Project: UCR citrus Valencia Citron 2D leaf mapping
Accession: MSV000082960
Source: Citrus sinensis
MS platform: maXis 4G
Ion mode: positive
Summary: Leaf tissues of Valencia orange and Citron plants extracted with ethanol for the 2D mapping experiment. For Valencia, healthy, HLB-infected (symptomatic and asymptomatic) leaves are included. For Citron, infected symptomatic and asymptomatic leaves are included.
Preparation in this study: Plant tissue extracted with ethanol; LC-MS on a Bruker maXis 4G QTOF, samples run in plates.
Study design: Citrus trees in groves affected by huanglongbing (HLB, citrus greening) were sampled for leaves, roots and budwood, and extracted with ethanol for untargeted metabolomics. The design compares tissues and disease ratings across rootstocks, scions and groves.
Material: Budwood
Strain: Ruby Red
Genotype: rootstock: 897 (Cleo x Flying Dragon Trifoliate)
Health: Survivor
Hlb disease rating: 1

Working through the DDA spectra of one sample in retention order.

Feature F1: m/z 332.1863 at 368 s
[93.070,125] C7H9+|[107.086,104] C8H11+|[135.117,404] C10H15+|[136.122,40]|[149.060,105] C9H9O2+|[153.127,278] C10H17O+|[163.039,999] C9H7O3+|[164.043,69]|[175.040,94] C10H7O3+|[187.036,34]|[199.038,62]|[201.056,37]|[213.053,31]|[215.070,39]|[217.087,36]|[297.150,192] C19H21O3+ (H2O + NH3 lost)|[298.152,42]
C19H26NO4+; most likely C19H22O4 as [M+NH4]+. No structure assigned. Confidence 0.98.
Ranked candidates for C19H22O4 [M+NH4]+: CC(=CCOc1ccc2ccc(=O)oc2c1)CCC1OC1(C)C (0.10); C=C(C)C(O)CCC(C)=CCOc1ccc2ccc(=O)oc2c1 (0.03); not listed (0.87)

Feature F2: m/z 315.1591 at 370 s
[81.070,33]|[93.070,101] C7H9+|[107.085,125] C8H11+|[109.102,37]|[135.116,425] C10H15+|[136.121,61]|[153.128,202] C10H17O+|[163.039,999] C9H7O3+|[164.043,95]|[175.039,82] C10H7O3+|[187.039,33]|[189.055,36]|[199.039,52] C12H7O3+|[201.055,56] C12H9O3+|[213.054,56] C13H9O3+|[297.147,50] C19H21O3+ (H2O lost)
The ion is C19H23O4+. Confidence 1.00.

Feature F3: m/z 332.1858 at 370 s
[81.070,48] C6H9+|[93.070,118] C7H9+|[107.086,121] C8H11+|[135.117,485] C10H15+|[136.120,43]|[153.127,265] C10H17O+|[154.131,40]|[163.039,999] C9H7O3+|[164.043,109]|[175.039,68] C10H7O3+|[189.056,44] C11H9O3+|[199.039,46]|[201.054,49] C12H9O3+|[213.056,45]|[297.148,144] C19H21O3+ (H2O + NH3 lost)
C19H26NO4+; most likely C19H22O4 as [M+NH4]+. No structure assigned. Confidence 0.99.
Ranked candidates for C19H22O4 [M+NH4]+: CC(=CCOc1ccc2ccc(=O)oc2c1)CCC1OC1(C)C (0.10); C=C(C)C(O)CCC(C)=CCOc1ccc2ccc(=O)oc2c1 (0.03); not listed (0.87)

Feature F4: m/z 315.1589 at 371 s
[93.070,125] C7H9+|[107.086,146] C8H11+|[109.101,34]|[135.117,445] C10H15+|[136.124,52]|[149.061,46] C9H9O2+|[153.127,239] C10H17O+|[163.039,999] C9H7O3+|[164.043,99]|[175.040,115] C10H7O3+|[199.039,53] C12H7O3+|[201.056,83] C12H9O3+|[297.149,55] C19H21O3+ (H2O lost)
C19H23O4+; most likely C19H22O4 as [M+H]+. No structure assigned. Confidence 0.75.
Ranked candidates: CC(=CCOc1ccc2ccc(=O)oc2c1)CCC1OC1(C)C as [M+H]+ (0.13); Marmin, CC(=CCOc1ccc2ccc(=O)oc2c1)CCC(O)C(C)(C)O as [M+H-H2O]+ (0.12); C=C(C)C(O)CCC(C)=CCOc1ccc2ccc(=O)oc2c1 as [M+H]+ (0.06); 7-(8-hydroxy-3,7-dimethylocta-2,6-dienoxy)chromen-2-one, CC(=CCCC(C)=CCOc1ccc2ccc(=O)oc2c1)CO as [M+H]+ (0.03); not listed (0.66)

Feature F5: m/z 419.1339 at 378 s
[165.056,18]|[166.057,27]|[167.973,20]|[169.014,16] C7H5O5+|[197.007,20] C8H5O6+|[313.034,21]|[315.088,22] C17H15O6+|[320.880,16]|[328.059,45]|[345.066,17]|[346.067,28]|[350.891,19]|[361.089,17] C18H17O8+ (C3H6O lost)|[371.079,50] C19H15O8+ (C2H8O lost)|[373.066,17]|[374.065,36]|[389.043,41]|[389.090,209] C19H17O9+ (C2H6 lost)|[389.132,17]|[390.085,60]|[404.109,50]|[419.133,999] C21H23O9+ (precursor)
C21H23O9+; most likely C21H22O9 as [M+H]+. No structure assigned. Class: Flavonoids. Confidence 0.90.
Ranked candidates for C21H22O9 [M+H]+: Gardenin A, COc1cc(-c2cc(=O)c3c(O)c(OC)c(OC)c(OC)c3o2)cc(OC)c1OC (0.20); Natsudaidain, COc1ccc(-c2oc3c(OC)c(OC)c(OC)c(OC)c3c(=O)c2O)cc1OC (0.05); 7-Hydroxy-3,3',4',5,6,8-hexamethoxyflavone, COc1ccc(-c2oc3c(OC)c(O)c(OC)c(OC)c3c(=O)c2OC)cc1OC (0.04); 8-Hydroxy-3,5,7,3',4',5'-hexamethoxyflavone, COc1cc(-c2oc3c(O)c(OC)cc(OC)c3c(=O)c2OC)cc(OC)c1OC (0.03); not listed (0.68)

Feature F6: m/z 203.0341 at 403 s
[111.984,12]|[119.049,11] C8H7O+ (C3O3 lost)|[131.048,44] C9H7O+ (C2O3 lost)|[132.967,12]|[147.045,191] C9H7O2+ (C2O2 lost)|[156.978,17]|[159.045,42] C10H7O2+ (CO2 lost)|[164.158,14]|[175.040,9] C10H7O3+ (CO lost)|[192.000,13]|[198.036,13]|[203.035,999] C11H7O4+ (precursor)
The ion is C11H7O4+. Class: Coumarins and derivatives. Confidence 1.00.

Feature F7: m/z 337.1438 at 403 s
[93.072,88]|[107.087,183] C8H11+|[109.103,65]|[135.118,241] C10H15+|[136.119,88]|[159.045,120] C10H7O2+|[187.039,202] C11H7O3+|[203.036,357] C11H7O4+|[204.037,97]|[215.034,999] C12H7O4+|[216.039,129]|[229.052,121] C13H9O4+|[236.088,56]|[237.088,84]|[257.077,75]|[270.079,71]|[277.122,127] C19H17O2+ (C2H4O2 lost)|[281.078,99]|[291.141,69]|[319.131,73] C21H19O3+ (H2O lost)|[320.873,65]|[337.142,907] C21H21O4+ (precursor)
The ion is C21H21O4+. Confidence 1.00.

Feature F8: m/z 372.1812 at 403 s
[81.073,34]|[93.068,34]|[107.086,54] C8H11+|[135.116,171] C10H15+|[147.044,62] C9H7O2+|[153.128,420] C10H17O+|[154.131,34]|[203.035,999] C11H7O4+|[204.038,82]|[215.033,164] C12H7O4+|[337.143,48] C21H21O4+ (H2O + NH3 lost)|[355.156,32]
C21H26NO5+; most likely C21H22O5 as [M+NH4]+. No structure assigned. Class: Coumarins and derivatives. Confidence 0.99.
Ranked candidates for C21H22O5 [M+NH4]+: Epoxybergamottin, CC(=CCOc1c2ccoc2cc2oc(=O)ccc12)CCC1OC1(C)C (0.17); not listed (0.83)

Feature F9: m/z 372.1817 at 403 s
[93.071,52] C7H9+|[135.118,269] C10H15+|[153.129,361] C10H17O+|[154.131,40]|[159.044,65] C10H7O2+|[203.034,999] C11H7O4+|[204.037,49]|[215.035,106] C12H7O4+|[216.040,31]|[241.087,32]|[281.081,42]|[337.140,38]|[355.153,39]
C21H26NO5+; most likely C21H22O5 as [M+NH4]+. No structure assigned. Class: Coumarins and derivatives. Confidence 0.97.
Ranked candidates for C21H22O5 [M+NH4]+: Epoxybergamottin, CC(=CCOc1c2ccoc2cc2oc(=O)ccc12)CCC1OC1(C)C (0.17); not listed (0.83)

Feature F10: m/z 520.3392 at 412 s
[86.086,69]|[104.106,115] C5H14NO+|[124.999,120] C2H6O4P+|[175.036,61] C3H12O6P+|[184.073,999] C5H15NO4P+|[185.050,56]|[185.079,136]|[233.909,88]|[238.994,64]|[253.195,72] C19H25+|[274.914,56]|[295.864,56]|[305.906,69]|[321.236,72]|[341.891,61]|[355.202,59]|[402.847,69]|[442.462,64]|[473.834,93]|[498.449,80]|[507.496,75]|[520.340,810] C26H51NO7P+ (precursor)
[M+H]+ of LPC 18:2, C26H50NO7P (rule-based lipid annotation).

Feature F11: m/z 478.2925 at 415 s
[164.919,53]|[177.008,89]|[177.052,67]|[199.057,78]|[208.006,78]|[231.127,58]|[238.943,72]|[250.143,53] C14H20NO3+|[306.282,61] C20H36NO+|[316.016,72]|[337.271,336] C21H37O3+|[338.270,233] C20H36NO3+|[342.934,58]|[344.954,64]|[365.781,103]|[367.008,58]|[382.235,53] C17H37NO6P+ (C6H8O lost)|[429.987,78]|[448.188,75]|[450.874,72]|[460.278,255]|[478.295,999] C23H45NO7P+ (precursor)
Fragments are those of a lysophosphatidylethanolamine. Mass fits LPE 18:2, C23H44NO7P, as [M+H]+.

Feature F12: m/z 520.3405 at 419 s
[86.099,18]|[104.108,109] C5H14NO+|[105.112,16]|[107.087,14]|[124.995,13]|[132.987,12]|[161.097,14]|[184.075,378]|[185.079,30]|[194.944,15]|[238.104,12]|[293.916,16]|[337.278,16]|[372.962,13]|[390.955,14]|[434.972,19]|[470.681,16]|[486.693,15]|[497.915,12]|[502.328,12]|[520.340,999] C26H51NO7P+ (precursor)
LPC 18:2, C26H50NO7P, [M+H]+; lysophosphatidylcholine by its class-specific fragments.

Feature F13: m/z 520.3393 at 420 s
[87.100,77]|[99.118,85] C7H15+|[104.106,340] C5H14NO+|[121.103,93]|[184.074,867]|[185.078,112]|[199.150,60] C15H19+|[201.165,66] C15H21+|[225.008,60]|[294.873,63]|[327.142,69]|[338.901,91]|[341.924,60]|[355.279,66]|[405.846,66]|[417.109,93]|[424.779,63]|[454.942,80]|[475.094,71]|[495.104,63]|[517.017,71]|[520.337,999] C26H51NO7P+ (precursor)
Fragments are those of a lysophosphatidylcholine. Mass fits LPC 18:2, C26H50NO7P, as [M+H]+.

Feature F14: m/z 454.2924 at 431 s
[85.099,96]|[137.133,103] C10H17+|[142.019,76]|[190.923,69]|[192.941,103]|[216.069,129]|[256.089,76]|[277.222,93]|[282.278,103] C18H36NO+|[283.288,76]|[313.271,999] C19H37O3+|[314.264,103]|[315.297,99]|[365.019,112]|[393.238,215] C19H38O6P+ (C2H7NO lost)|[395.883,99]|[404.997,93]|[424.908,103]|[436.281,328] C21H43NO6P+ (H2O lost)|[437.278,109]|[442.388,106]|[454.294,930] C21H45NO7P+ (precursor)
[M+H]+ of LPE 16:0, C21H44NO7P (rule-based lipid annotation).

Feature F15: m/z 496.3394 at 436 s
[104.106,234] C5H14NO+|[125.002,196]|[184.008,67]|[184.073,738] C5H15NO4P+|[243.088,67]|[243.990,32]|[261.011,42]|[261.228,49]|[267.099,39]|[299.908,41]|[330.829,60]|[339.272,32]|[351.285,35]|[381.100,51]|[392.861,39]|[400.899,32]|[431.805,49]|[444.659,44]|[456.820,32]|[476.110,48]|[494.306,46]|[496.338,999] C24H51NO7P+ (precursor)
Fragments are those of a lysophosphatidylcholine. Mass fits LPC 16:0, C24H50NO7P, as [M+H]+.

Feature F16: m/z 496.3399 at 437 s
[86.097,32] C5H12N+|[104.106,162] C5H14NO+|[124.999,20] C2H6O4P+|[184.075,495]|[185.077,23]|[313.274,15]|[496.339,999] C24H51NO7P+ (precursor)
Fragments are those of a lysophosphatidylcholine. Mass fits LPC 16:0, C24H50NO7P, as [M+H]+. The spectrum gives chain length, not branching or attachment site.

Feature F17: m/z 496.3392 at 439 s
[104.106,283] C5H14NO+|[125.001,79] C2H6O4P+|[183.122,32]|[184.074,999] C5H15NO4P+|[285.233,39]|[313.273,98] C19H37O3+|[338.105,34]|[358.871,31]|[377.104,32]|[394.803,38]|[432.819,38]|[496.338,940] C24H51NO7P+ (precursor)
Lipid: LPC 16:0 (C24H50NO7P, [M+H]+).

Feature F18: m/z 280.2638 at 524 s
[81.070,139] C6H9+|[83.085,110] C6H11+|[95.086,119] C7H11+|[97.101,112] C7H13+|[109.101,166] C8H13+|[123.118,91] C9H15+|[128.108,105] C7H14NO+|[133.101,52] C10H13+|[135.117,93] C10H15+|[137.133,59] C10H17+|[142.125,69]|[147.117,58] C11H15+|[163.149,78] C12H19+|[165.166,74]|[175.147,58]|[179.179,60] C13H23+|[224.199,53] C14H26NO+ (C4H8 lost)|[245.227,169] C18H29+ (H2O + NH3 lost)|[246.232,60]|[263.237,681] C18H31O+ (NH3 lost)|[264.241,130]|[280.265,999] C18H34NO+ (precursor)
The ion is C18H34NO+. Confidence 1.00.

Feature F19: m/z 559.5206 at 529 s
[81.068,44]|[83.085,101] C6H11+|[95.086,73] C7H11+|[97.102,64] C7H13+|[109.103,80] C8H13+|[114.093,52]|[121.099,57]|[135.119,51]|[137.096,41] C9H13O+|[142.124,92] C8H16NO+|[147.117,39]|[149.129,42] C6H17N2O2+|[151.149,40] C11H19+|[163.150,38]|[170.154,41] C10H20NO+|[179.176,54]|[245.229,62]|[263.237,451] C18H31O+|[264.245,86]|[280.213,41]|[280.265,999] C18H34NO+|[281.266,261]
The ion is C36H67N2O2+. Confidence 0.97.

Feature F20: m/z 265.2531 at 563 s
[81.070,35] C6H9+|[83.085,97] C6H11+|[85.102,36] C6H13+|[95.088,65]|[97.067,56]|[97.101,34] C7H13+|[99.081,28] C6H11O+|[107.085,35] C8H11+|[109.099,28]|[111.077,26]|[111.118,47] C8H15+|[121.102,66] C9H13+|[123.116,74] C9H15+|[135.116,101] C10H15+|[137.129,54]|[139.111,34] C9H15O+|[149.133,52] C11H17+|[150.137,38]|[209.195,26]|[247.243,139] C18H31+ (H2O lost)|[248.250,33]|[265.253,999] C18H33O+ (precursor)
The ion is C18H33O+. Confidence 1.00.

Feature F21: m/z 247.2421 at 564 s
[79.052,59]|[81.064,25]|[97.101,34] C7H13+|[107.086,160] C8H11+|[109.101,185] C8H13+|[111.114,45]|[121.101,460] C9H13+|[133.102,241] C10H13+|[135.116,88] C10H15+|[136.120,81]|[156.112,25]|[163.153,106]|[177.161,56]|[178.109,45]|[191.117,59]|[202.000,70]|[207.126,63]|[220.173,45]|[247.241,999] C18H31+ (precursor)
The ion is C18H31+. Confidence 0.95.

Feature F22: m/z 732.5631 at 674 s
[147.119,65]|[245.228,36]|[263.240,74]|[280.262,142] C18H34NO+|[298.281,41]|[299.271,38]|[307.128,36]|[316.287,81] C18H38NO3+|[338.133,34]|[403.701,33]|[534.480,37]|[535.493,49]|[552.503,420] C34H66NO4+|[553.506,111]|[570.455,37]|[570.506,999] C34H68NO5+|[571.449,54]|[571.512,257]|[572.504,69] C37H66NO3+|[710.021,33]|[729.533,33]|[732.565,52] C40H78NO10+ (precursor)
C40H78NO10+; most likely C40H77NO10 as [M+H]+. No structure assigned. Class: Sphingolipids. Confidence 0.93.

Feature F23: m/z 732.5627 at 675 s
[262.255,188] C18H32N+|[263.253,59]|[268.263,55] C17H34NO+|[272.261,69]|[280.262,143] C18H34NO+|[281.269,57]|[298.274,73] C18H36NO2+|[344.290,35]|[534.486,73] C34H64NO3+|[535.485,55] C38H63O+|[552.497,335] C34H66NO4+|[553.505,140]|[570.511,999] C34H68NO5+|[571.511,310] C38H67O3+|[732.563,35] C40H78NO10+ (precursor)
C40H78NO10+; most likely C40H77NO10 as [M+H]+. No structure assigned. Class: Sphingolipids. Confidence 0.96.

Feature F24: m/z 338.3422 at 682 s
[81.070,13] C6H9+|[83.086,37] C6H11+|[95.085,17] C7H11+|[97.065,13] C6H9O+|[97.101,28] C7H13+|[109.102,14] C8H13+|[111.116,17] C8H15+|[114.091,26] C6H12NO+|[121.102,20] C9H13+|[128.107,17] C7H14NO+|[135.117,21] C10H15+|[142.124,14] C8H16NO+|[149.133,14] C11H17+|[156.138,13] C9H18NO+|[184.172,12]|[198.185,12] C12H24NO+|[254.246,13] C16H32NO+ (C6H12 lost)|[282.280,13] C18H36NO+ (C4H8 lost)|[303.304,33] C22H39+ (H2O + NH3 lost)|[321.315,116] C22H41O+ (NH3 lost)|[322.317,27]|[338.342,999] C22H44NO+ (precursor)
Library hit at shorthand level: FA 22:1 amide | C22H43NO | [M+H]+. The chain is known only by its carbons and double bonds. Compound class: fatty acid amide.

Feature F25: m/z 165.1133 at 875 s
[106.066,32] C7H8N+ (CH5N3 lost)|[107.046,23]|[121.088,24]|[123.092,56] C7H11N2+ (CH2N2 lost)|[124.087,205] C6H10N3+ (C2H3N lost)|[125.055,53]|[125.083,50] C5H9N4+ (C3H4 lost)|[126.078,29]|[126.142,30]|[136.114,24]|[147.057,33]|[147.093,27]|[148.088,249] C8H10N3+ (NH3 lost)|[149.085,29]|[165.114,999] C8H13N4+ (precursor)
The ion is C8H13N4+. Confidence 0.97.

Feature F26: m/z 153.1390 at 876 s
[84.010,21]|[94.064,17] C6H8N+ (C3H9N lost)|[95.060,28] C5H7N2+ (C4H10 lost)|[109.076,30] C6H9N2+ (C3H8 lost)|[124.091,15]|[134.073,11]|[136.079,11]|[153.140,999] C9H17N2+ (precursor)
The ion is C9H17N2+. Confidence 0.93.
